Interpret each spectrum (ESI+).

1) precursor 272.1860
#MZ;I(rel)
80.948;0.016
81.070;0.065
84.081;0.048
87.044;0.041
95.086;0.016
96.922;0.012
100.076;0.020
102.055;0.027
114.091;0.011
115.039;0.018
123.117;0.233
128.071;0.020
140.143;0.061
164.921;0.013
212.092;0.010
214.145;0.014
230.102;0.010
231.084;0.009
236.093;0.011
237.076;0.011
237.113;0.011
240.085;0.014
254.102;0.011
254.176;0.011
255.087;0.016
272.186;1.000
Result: Fragment formulas: 140.143 C9H18N+, 123.117 C9H15+, 81.070 C6H9+. Ion formula probably C14H26NO4+. Observed at 44 s.

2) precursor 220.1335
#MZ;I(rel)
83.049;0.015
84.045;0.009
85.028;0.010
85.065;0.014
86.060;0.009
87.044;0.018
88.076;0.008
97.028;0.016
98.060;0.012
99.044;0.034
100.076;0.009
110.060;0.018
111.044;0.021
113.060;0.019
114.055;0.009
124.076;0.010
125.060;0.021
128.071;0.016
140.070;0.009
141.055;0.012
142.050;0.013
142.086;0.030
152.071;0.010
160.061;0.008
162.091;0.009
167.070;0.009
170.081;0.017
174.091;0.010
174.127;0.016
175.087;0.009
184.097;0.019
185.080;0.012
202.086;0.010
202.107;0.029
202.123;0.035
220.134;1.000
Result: Peaks explained: 202.123 C13H16NO+, 142.086 C7H12NO2+, 99.044 C5H7O2+. The ion is C13H18NO2+. Observed at 48 s.

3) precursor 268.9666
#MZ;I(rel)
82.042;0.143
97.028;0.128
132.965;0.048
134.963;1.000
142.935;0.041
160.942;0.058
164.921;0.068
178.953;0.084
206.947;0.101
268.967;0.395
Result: Not annotated. Observed at 49 s.

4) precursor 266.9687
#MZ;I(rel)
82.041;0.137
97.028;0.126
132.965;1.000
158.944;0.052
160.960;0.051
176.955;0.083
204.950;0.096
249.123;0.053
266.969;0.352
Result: No confident match or formula. Observed at 50 s.

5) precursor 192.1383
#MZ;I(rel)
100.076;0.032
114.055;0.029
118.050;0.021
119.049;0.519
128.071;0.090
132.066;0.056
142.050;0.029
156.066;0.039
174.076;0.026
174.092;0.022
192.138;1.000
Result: The ion is C12H18NO+. Class: Benzene and substituted derivatives. Observed at 50 s.

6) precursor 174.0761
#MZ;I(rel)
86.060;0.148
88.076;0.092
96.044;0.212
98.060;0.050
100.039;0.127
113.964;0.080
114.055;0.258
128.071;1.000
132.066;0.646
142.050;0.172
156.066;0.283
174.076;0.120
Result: Fragment formulas: 132.066 C5H10NO3+, 128.071 C6H10NO2+. C7H12NO4+; most likely C7H11NO4 as [M+H]+. No structure assigned. Observed at 51 s.

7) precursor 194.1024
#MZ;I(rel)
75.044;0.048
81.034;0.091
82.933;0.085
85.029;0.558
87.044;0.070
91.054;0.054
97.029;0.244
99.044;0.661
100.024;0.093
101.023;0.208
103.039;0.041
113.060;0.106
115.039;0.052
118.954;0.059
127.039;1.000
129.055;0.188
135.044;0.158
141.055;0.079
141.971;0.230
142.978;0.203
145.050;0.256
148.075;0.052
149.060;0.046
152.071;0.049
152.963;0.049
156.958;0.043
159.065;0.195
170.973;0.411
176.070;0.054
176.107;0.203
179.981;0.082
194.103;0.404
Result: Assigned ions: 145.050 C6H9O4+, 127.039 C6H7O3+, 99.044 C5H7O2+, 85.029 C4H5O2+. C7H16NO5+; most likely C7H12O5 as [M+NH4]+. No structure assigned. Observed at 52 s.

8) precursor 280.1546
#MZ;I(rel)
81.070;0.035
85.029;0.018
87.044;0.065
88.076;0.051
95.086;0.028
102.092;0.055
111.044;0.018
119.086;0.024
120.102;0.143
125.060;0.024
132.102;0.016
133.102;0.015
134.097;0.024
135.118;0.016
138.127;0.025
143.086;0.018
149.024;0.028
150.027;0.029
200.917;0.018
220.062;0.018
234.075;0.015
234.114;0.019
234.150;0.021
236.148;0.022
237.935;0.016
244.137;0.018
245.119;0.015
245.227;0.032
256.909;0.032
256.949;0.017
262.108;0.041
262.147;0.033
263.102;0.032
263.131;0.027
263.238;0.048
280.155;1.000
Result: The ion is C15H22NO4+. Observed at 52 s.

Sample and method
Source given for the study: environmental samples
MS platform: Q Exactive
Study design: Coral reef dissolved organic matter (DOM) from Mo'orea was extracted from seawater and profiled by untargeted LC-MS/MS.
Material: seawater DOM (PPL extract)
Setting: coral reef, Mo'orea
Method: Q Exactive LC-MS/MS, PPL extract
Data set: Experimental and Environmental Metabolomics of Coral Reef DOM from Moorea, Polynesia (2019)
